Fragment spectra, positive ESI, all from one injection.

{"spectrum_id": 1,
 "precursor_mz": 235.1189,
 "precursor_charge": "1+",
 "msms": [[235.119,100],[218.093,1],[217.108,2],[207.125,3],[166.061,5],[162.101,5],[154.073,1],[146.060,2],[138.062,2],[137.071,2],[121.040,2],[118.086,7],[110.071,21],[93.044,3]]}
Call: Ion formula C11H15N4O2+; adduct and structure open. Class: Carboxylic acids and derivatives. (p = 1.00). Observed at 0.5 min.
Assigned peaks: 93.044 C5H5N2+; 110.071 C5H8N3+; 118.086 C5H12NO2+; 121.040 C6H5N2O+; 137.071 C7H9N2O+ (C4H6N2O lost); 146.060 C9H8NO+ (C2H7N3O lost); 166.061 C7H8N3O2+ (C4H7N lost); 207.125 C10H15N4O+ (CO lost); 217.108 C11H13N4O+ (H2O lost); 218.093 C11H12N3O2+ (NH3 lost); 235.119 precursor

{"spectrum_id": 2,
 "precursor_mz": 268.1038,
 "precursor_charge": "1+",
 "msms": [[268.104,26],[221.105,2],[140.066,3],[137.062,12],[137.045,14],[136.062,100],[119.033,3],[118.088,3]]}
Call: C10H13N5O4, seen as [M+H]+; assigned to Adenosine, Nc1ncnc2c1ncn2C1OC(CO)C(O)C1O. Class: Purine nucleosides. (p = 0.92). Observed at 0.6 min.
Assigned peaks: 136.062 C5H6N5+ protonated adenine; 137.045 C5H5N4O+; 268.104 precursor
Structure candidates for C10H13N5O4 [M+H]+, most likely first: Adenosine, Nc1ncnc2c1ncn2C1OC(CO)C(O)C1O 0.92; not listed 0.08

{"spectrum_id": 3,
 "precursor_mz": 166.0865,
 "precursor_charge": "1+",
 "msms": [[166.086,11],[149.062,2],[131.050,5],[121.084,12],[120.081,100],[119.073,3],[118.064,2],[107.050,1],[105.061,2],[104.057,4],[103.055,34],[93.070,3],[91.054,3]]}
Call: Level 2: Phenylalanine | C9H11NO2 | [M+H]+ | NC(Cc1ccccc1)C(=O)O. Compound class: Carboxylic acids and derivatives. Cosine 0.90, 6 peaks. Observed at 0.7 min.
Assigned peaks: 91.054 C7H7+ (C2H5NO2 lost); 93.070 C7H9+ (C2H3NO2 lost); 103.055 C8H7+ (CH5NO2 lost); 107.050 C7H7O+ (C2H5NO lost); 120.081 C8H10N+ (CH2O2 lost); 131.050 C9H7O+ (H2O + NH3 lost); 166.086 precursor

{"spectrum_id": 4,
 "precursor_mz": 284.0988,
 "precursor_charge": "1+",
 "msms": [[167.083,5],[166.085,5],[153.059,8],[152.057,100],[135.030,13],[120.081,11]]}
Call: Likely formula C10H13N5O5 ([M+H]+, ion C10H14N5O5+). Class: Purine nucleosides. (p = 0.96). Observed at 0.7 min.
Assigned peaks: 120.081 C8H10N+; 152.057 C5H6N5O+; 167.083 C8H11N2O2+
Structure candidates for C10H13N5O5 [M+H]+, most likely first: Guanosine, Nc1nc2c(ncn2C2OC(CO)C(O)C2O)c(=O)[nH]1 0.42; not listed 0.58

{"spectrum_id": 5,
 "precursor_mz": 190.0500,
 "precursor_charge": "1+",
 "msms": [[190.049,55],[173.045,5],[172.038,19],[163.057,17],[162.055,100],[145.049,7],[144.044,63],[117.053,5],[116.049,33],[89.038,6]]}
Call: C10H7NO3, seen as [M+H]+. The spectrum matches Kynurenic acid, O=C(O)c1cc(O)c2ccccc2n1 (MSI level 2). Compound class: Organoheterocyclic compounds > Quinolines and derivatives. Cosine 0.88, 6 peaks. Observed at 3.0 min.
Assigned peaks: 89.038 C7H5+; 116.049 C8H6N+ (C2H2O3 lost); 144.044 C9H6NO+ (CH2O2 lost); 162.055 C9H8NO2+ (CO lost); 172.038 C10H6NO2+ (H2O lost); 190.049 precursor

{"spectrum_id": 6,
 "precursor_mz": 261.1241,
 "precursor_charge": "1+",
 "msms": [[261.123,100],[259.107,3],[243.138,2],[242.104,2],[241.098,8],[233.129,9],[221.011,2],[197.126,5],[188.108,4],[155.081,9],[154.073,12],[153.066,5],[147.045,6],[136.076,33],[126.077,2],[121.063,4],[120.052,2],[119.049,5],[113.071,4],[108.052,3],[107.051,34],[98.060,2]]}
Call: C14H16N2O3, [M+H]+: cyclo(tyrosyl-prolyl) or an isomer (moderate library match). O=C1NC(Cc2ccc(O)cc2)C(=O)N2CCCC12. (Organic acids and derivatives / Carboxylic acids and derivatives). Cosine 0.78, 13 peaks. Observed at 3.2 min.
Assigned peaks: 98.060 C5H8NO+; 107.051 C7H7O+; 113.071 C5H9N2O+; 119.049 C8H7O+; 136.076 C8H10NO+; 147.045 C9H7O2+; 153.066 C7H9N2O2+; 155.081 C7H11N2O2+; 188.108 C12H14NO+ (C2H3NO2 lost); 233.129 C13H17N2O2+ (CO lost); 261.123 precursor

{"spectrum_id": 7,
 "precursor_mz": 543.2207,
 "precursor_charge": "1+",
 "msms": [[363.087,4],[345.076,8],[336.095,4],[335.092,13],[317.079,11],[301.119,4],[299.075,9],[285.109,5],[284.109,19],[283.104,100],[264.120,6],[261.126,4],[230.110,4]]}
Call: Ion formula C28H32N4NaO6+; adduct and structure open. Class: Carboxylic acids and derivatives. (p = 0.98). Observed at 3.2 min.
Assigned peaks: 230.110 C7H17N3NaO4+

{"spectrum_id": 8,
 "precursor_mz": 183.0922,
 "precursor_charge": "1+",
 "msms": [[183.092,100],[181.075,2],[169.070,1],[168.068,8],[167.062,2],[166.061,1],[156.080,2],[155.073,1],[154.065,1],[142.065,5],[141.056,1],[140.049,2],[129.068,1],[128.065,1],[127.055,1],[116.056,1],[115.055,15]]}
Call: Ion formula C12H11N2+; adduct and structure open. Class: Harmala alkaloids. (p = 1.00). Observed at 3.8 min.
Assigned peaks: 115.055 C9H7+ (C3H4N2 lost); 127.055 C10H7+ (C2H4N2 lost); 140.049 C10H6N+ (C2H5N lost); 142.065 C10H8N+ (C2H3N lost); 154.065 C11H8N+ (CH3N lost); 156.080 C11H10N+ (HCN lost); 167.062 C11H7N2+ (CH4 lost); 183.092 precursor

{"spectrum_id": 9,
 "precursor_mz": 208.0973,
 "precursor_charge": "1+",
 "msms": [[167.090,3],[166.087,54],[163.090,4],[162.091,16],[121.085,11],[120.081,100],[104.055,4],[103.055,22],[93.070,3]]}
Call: Putatively N-acetylphenylalanine (C11H13NO3, [M+H]+): CC(=O)NC(Cc1ccccc1)C(=O)O. Belongs to Carboxylic acids and derivatives. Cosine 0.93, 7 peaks. Observed at 3.9 min.
Assigned peaks: 103.055 C8H7+; 120.081 C8H10N+ phenylalanine immonium; 162.091 C10H12NO+ (CH2O2 lost); 166.087 C9H12NO2+ (C2H2O lost)

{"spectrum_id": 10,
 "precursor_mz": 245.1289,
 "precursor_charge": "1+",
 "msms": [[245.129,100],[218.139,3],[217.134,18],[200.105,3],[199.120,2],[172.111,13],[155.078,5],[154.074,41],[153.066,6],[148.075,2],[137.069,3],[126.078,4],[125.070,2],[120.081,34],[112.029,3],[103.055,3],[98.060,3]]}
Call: Ion formula C14H17N2O2+; adduct and structure open. Class: Carboxylic acids and derivatives. (p = 1.00). Observed at 3.9 min.
Assigned peaks: 98.060 C5H8NO+; 103.055 C8H7+; 120.081 C8H10N+; 125.070 C6H9N2O+; 148.075 C9H10NO+ (C5H7NO lost); 153.066 C7H9N2O2+ (C7H8 lost); 172.111 C12H14N+ (C2H3NO2 lost); 217.134 C13H17N2O+ (CO lost); 245.129 precursor

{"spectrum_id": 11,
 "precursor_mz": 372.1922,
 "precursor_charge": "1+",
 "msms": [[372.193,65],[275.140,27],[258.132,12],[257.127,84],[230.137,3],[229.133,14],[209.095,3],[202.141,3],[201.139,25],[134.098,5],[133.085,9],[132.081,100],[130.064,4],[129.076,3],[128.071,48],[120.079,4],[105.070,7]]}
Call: Likely formula C20H25N3O4 ([M+H]+, ion C20H26N3O4+). Class: Carboxylic acids and derivatives. (p = 0.95). Observed at 3.9 min.
Assigned peaks: 105.070 C8H9+; 128.071 C6H10NO2+; 132.081 C9H10N+; 134.098 C9H12N+; 201.139 C13H17N2+; 229.133 C14H17N2O+; 257.127 C15H17N2O2+; 275.140 C15H19N2O3+ (C5H7NO lost); 372.193 precursor

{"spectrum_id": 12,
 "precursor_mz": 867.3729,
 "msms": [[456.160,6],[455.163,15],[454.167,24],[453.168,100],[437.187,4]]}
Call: Unknown. Observed at 7.0 min.

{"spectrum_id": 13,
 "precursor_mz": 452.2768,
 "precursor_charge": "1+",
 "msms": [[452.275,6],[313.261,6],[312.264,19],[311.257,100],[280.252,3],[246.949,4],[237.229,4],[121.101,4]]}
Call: Level 3: LPE 16:1 | C21H42NO7P | [M+H]+. Double-bond position and branching are not determined. Observed at 7.1 min.
Assigned peaks: 311.257 C19H35O3+; 452.275 precursor

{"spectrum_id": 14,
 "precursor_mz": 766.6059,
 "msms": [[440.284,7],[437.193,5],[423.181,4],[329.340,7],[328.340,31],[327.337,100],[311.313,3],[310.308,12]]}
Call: Unknown. Observed at 7.3 min.

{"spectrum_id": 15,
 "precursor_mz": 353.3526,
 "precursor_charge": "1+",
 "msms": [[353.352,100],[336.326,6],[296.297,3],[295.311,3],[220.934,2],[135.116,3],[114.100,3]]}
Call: Ion formula probably C22H45N2O+. (p = 0.86). Observed at 7.6 min.
Assigned peaks: 135.116 C10H15+; 295.311 C19H39N2+ (C3H6O lost); 296.297 C19H38NO+ (C3H7N lost); 336.326 C22H42NO+ (NH3 lost); 353.352 precursor

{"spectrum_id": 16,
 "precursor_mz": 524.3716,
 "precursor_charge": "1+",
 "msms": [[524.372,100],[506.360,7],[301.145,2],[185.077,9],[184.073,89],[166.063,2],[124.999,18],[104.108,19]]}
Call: [M+H]+ of LPC 18:0, C26H54NO7P (rule-based lipid annotation). Observed at 8.6 min.
Assigned peaks: 104.108 C5H14NO+; 124.999 C2H6O4P+; 184.073 C5H15NO4P+; 506.360 C26H53NO6P+ (H2O lost); 524.372 precursor

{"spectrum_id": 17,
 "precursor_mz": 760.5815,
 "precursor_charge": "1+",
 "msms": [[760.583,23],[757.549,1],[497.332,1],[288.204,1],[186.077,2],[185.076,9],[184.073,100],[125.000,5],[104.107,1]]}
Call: [M+H]+ of PC 34:1, C42H82NO8P (rule-based lipid annotation). Observed at 9.9 min.
Assigned peaks: 125.000 C2H6O4P+; 184.073 C5H15NO4P+; 760.583 precursor

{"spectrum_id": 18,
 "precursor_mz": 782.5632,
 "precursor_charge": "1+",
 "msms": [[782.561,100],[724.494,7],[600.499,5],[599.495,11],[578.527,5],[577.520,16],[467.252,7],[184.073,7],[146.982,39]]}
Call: [M+Na]+ of C42H82NO8P. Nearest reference: PC 34:1; the fit is partial. Only the total of carbons and double bonds is known. Compound class: phosphatidylcholine. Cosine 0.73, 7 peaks. Observed at 9.9 min.
Assigned peaks: 146.982 C2H5NaO4P+; 467.252 C23H41NaO6P+; 782.561 precursor

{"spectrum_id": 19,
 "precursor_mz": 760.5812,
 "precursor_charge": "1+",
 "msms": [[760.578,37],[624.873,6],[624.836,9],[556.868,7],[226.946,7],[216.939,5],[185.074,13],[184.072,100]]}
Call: phosphatidylcholine; PC 34:1; C42H82NO8P; [M+H]+. Observed at 10.5 min.
Assigned peaks: 184.072 C5H15NO4P+; 760.578 precursor

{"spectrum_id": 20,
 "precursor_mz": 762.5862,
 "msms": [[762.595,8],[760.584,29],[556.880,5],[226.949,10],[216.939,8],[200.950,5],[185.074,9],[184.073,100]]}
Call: Not annotated. Observed at 10.9 min.

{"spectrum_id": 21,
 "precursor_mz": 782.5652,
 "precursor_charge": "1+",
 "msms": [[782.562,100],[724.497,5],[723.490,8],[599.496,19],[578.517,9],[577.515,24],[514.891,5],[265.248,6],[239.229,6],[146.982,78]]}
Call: [M+Na]+ of PC 34:1, C42H82NO8P. (p = 0.93). Observed at 11.3 min.
Assigned peaks: 146.982 C2H5NaO4P+; 265.248 C16H34NaO+; 723.490 C39H73NaO8P+ (C3H9N lost); 724.497 C38H72NNaO8P+ (C4H10 lost); 782.562 precursor

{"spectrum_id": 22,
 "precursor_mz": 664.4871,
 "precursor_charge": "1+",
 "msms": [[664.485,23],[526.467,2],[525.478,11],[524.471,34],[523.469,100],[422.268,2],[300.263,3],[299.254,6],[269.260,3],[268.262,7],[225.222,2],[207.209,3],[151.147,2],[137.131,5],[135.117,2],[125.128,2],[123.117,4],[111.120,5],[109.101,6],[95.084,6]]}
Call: [M+H]+ of PE 30:0, C35H70NO8P. (p = 1.00). Observed at 13.1 min.
Assigned peaks: 95.084 C7H11+; 109.101 C8H13+; 123.117 C9H15+; 137.131 C10H17+; 268.262 C17H34NO+; 523.469 C33H63O4+; 664.485 precursor

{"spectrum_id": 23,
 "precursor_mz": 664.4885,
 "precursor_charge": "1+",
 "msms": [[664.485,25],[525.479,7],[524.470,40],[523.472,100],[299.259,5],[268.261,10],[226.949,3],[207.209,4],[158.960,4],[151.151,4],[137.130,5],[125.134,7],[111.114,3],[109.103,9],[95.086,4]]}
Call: phosphatidylethanolamine; PE 30:0; C35H70NO8P; [M+H]+. Observed at 13.7 min.
Assigned peaks: 95.086 C7H11+; 125.134 C9H17+; 207.209 C15H27+; 299.259 C18H35O3+; 523.472 C33H63O4+; 524.470 C32H62NO4+; 664.485 precursor

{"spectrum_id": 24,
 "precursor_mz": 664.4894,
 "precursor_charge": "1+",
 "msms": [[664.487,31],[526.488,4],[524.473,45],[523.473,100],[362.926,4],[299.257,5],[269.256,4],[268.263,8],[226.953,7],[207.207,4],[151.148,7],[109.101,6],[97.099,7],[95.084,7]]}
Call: Lipid: PE 30:0 (C35H70NO8P, [M+H]+). Observed at 14.2 min.
Assigned peaks: 95.084 C7H11+; 109.101 C8H13+; 151.148 C11H19+; 268.263 C17H34NO+; 299.257 C18H35O3+; 523.473 C33H63O4+; 664.487 precursor

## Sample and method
The study covers: Pseudomonas, Stenotrophomonas, Achromobacter
MS platform: maXis
This injection: material: bacterial culture; health: cystic fibrosis lung isolate
Dataset: MicrobialIsolates CFlungs
